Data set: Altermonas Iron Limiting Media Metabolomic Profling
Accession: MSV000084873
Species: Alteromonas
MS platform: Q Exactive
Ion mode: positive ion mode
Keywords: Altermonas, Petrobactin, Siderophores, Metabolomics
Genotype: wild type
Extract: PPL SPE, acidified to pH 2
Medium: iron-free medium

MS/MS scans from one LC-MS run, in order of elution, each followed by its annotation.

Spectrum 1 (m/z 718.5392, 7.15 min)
577.5200 100 <C37H69O4+ (C2H8NO4P lost)>; 135.1171 5 <C10H15+>; 123.1171 4; 121.1016 5 <C9H13+>; 109.1017 9 <C8H13+>; 97.1018 8 <C7H13+>; 95.0862 16 <C7H11+>; 85.1018 5 <C6H13+>; 83.0862 9 <C6H11+>; 81.0706 13 <C6H9+>
Interpretation: phosphatidylethanolamine; PE 34:1; C39H76NO8P; [M+H]+. Sum composition; the individual chains are not resolved.

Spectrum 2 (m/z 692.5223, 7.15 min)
551.5041 100 <C35H67O4+ (C2H8NO4P lost)>; 282.2811 5 <C18H36NO+>; 239.2377 6 <C16H31O+>; 123.1173 6 <C9H15+>; 109.1017 11 <C8H13+>; 97.1019 7 <C7H13+>; 95.0861 15 <C7H11+>; 85.1018 11 <C6H13+>; 83.0863 6 <C6H11+>; 81.0705 9 <C6H9+>
Interpretation: Lipid: PE 32:0 (C37H74NO8P, [M+H]+).

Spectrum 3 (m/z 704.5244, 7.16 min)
563.5040 100 <C36H67O4+ (C2H8NO4P lost)>; 135.1170 5 <C10H15+>; 123.1173 5 <C9H15+>; 121.1014 7 <C9H13+>; 109.1017 9 <C8H13+>; 97.1018 8 <C7H13+>; 95.0861 17 <C7H11+>; 85.1019 5 <C6H13+>; 83.0862 9 <C6H11+>; 81.0706 14 <C6H9+>
Interpretation: Lipid: PE 33:1 (C38H74NO8P, [M+H]+).

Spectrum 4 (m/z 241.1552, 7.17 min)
241.1549 100 <C12H21N2O3+ (precursor)>; 213.1598 9 <C11H21N2O2+ (CO lost)>; 209.1287 20 <C11H17N2O2+ (CH4O lost)>; 195.1499 6 <C11H19N2O+ (CH2O2 lost)>; 195.1133 8 <C10H15N2O2+ (C2H6O lost)>; 181.1339 41 <C10H17N2O+ (C2H4O2 lost)>; 128.0708 10 <C6H10NO2+ (C6H11NO lost)>; 125.0712 5 <C6H9N2O+ (C6H12O2 lost)>; 100.0763 76 <C5H10NO+ (C7H11NO2 lost)>; 98.0605 16 <C5H8NO+ (C7H13NO2 lost)>
Interpretation: Composition C12H21N2O3+; not identified further. Confidence 0.99.

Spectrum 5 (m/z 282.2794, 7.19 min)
282.2793 100 <C18H36NO+ (precursor)>; 265.2529 33 <C18H33O+ (NH3 lost)>; 247.2423 35 <C18H31+ (H2O + NH3 lost)>; 241.1549 31; 135.1171 23 <C10H15+ (C8H21NO lost)>; 111.1172 23 <C8H15+ (C10H21NO lost)>; 97.1018 41 <C7H13+ (C11H23NO lost)>; 95.0861 28 <C7H11+ (C11H25NO lost)>; 83.0862 41 <C6H11+ (C12H25NO lost)>; 81.0706 25 <C6H9+>
Interpretation: [M+H]+ of FA 18:1 amide, C18H35NO; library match, given at the level the spectrum supports.

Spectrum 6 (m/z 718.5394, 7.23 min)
577.5198 100 <C37H69O4+ (C2H8NO4P lost)>; 135.1172 6 <C10H15+>; 123.1173 5 <C9H15+>; 121.1016 6 <C9H13+>; 109.1017 9 <C8H13+>; 97.1018 8 <C7H13+>; 95.0862 17 <C7H11+>; 85.1019 6 <C6H13+>; 83.0862 10 <C6H11+>; 81.0706 15 <C6H9+>
Interpretation: phosphatidylethanolamine; PE 34:1; C39H76NO8P; [M+H]+.

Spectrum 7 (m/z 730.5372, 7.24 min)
589.5203 100 <C38H69O4+ (C2H8NO4P lost)>; 251.2359 6; 135.1170 10 <C10H15+>; 123.1172 7 <C9H15+>; 121.1016 13 <C9H13+>; 109.1017 5 <C8H13+>; 97.1017 13 <C7H13+>; 95.0862 17 <C7H11+>; 83.0863 11 <C6H11+>; 81.0707 16 <C6H9+>
Interpretation: PE 35:2, C40H76NO8P, [M+H]+; phosphatidylethanolamine by its class-specific fragments.

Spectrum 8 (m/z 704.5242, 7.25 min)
563.5042 100 <C36H67O4+ (C2H8NO4P lost)>; 135.1170 4 <C10H15+>; 123.1169 4 <C9H15+>; 121.1017 6 <C9H13+>; 109.1016 7 <C8H13+>; 97.1019 7 <C7H13+>; 95.0862 18 <C7H11+>; 85.1017 5 <C6H13+>; 83.0864 9 <C6H11+>; 81.0706 13 <C6H9+>
Interpretation: phosphatidylethanolamine; PE 33:1; C38H74NO8P; [M+H]+.

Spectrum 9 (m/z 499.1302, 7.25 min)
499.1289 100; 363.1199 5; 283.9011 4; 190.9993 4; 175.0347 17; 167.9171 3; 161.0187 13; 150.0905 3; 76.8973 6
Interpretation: Unassigned.

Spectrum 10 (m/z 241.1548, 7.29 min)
241.1550 100 <C12H21N2O3+ (precursor)>; 213.1601 10 <C11H21N2O2+ (CO lost)>; 209.1285 20 <C11H17N2O2+ (CH4O lost)>; 195.1501 9 <C11H19N2O+ (CH2O2 lost)>; 195.1138 13 <C10H15N2O2+ (C2H6O lost)>; 181.1336 42 <C10H17N2O+ (C2H4O2 lost)>; 128.0710 14 <C6H10NO2+ (C6H11NO lost)>; 100.0762 78 <C5H10NO+ (C7H11NO2 lost)>; 98.0606 14 <C5H8NO+ (C7H13NO2 lost)>; 90.9771 9
Interpretation: C12H21N2O3+; most likely C12H20N2O3 as [M+H]+. No structure assigned. Likely class: Carboxylic acids and derivatives. Confidence 0.85.
Candidates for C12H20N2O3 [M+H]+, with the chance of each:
- Gallaecimonamide B, COC12CCCN1C(=O)C(CC(C)C)NC2=O, p=21%
- Methylcordysinin A, COC1CCC2C(=O)NC(CC(C)C)C(=O)N12, p=13%
- other, p=66%

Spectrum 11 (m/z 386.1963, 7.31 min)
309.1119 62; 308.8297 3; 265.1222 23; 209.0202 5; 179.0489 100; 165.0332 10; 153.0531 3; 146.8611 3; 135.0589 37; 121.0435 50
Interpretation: Unassigned.

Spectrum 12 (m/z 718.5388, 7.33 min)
577.5196 100 <C37H69O4+ (C2H8NO4P lost)>; 135.1171 5 <C10H15+>; 123.1168 4; 121.1014 6 <C9H13+>; 109.1016 10 <C8H13+>; 97.1017 9 <C7H13+>; 95.0861 18 <C7H11+>; 85.1018 7 <C6H13+>; 83.0862 10 <C6H11+>; 81.0706 13 <C6H9+>
Interpretation: Level 3: PE 34:1 | C39H76NO8P | [M+H]+. Only the total of carbons and double bonds is known.
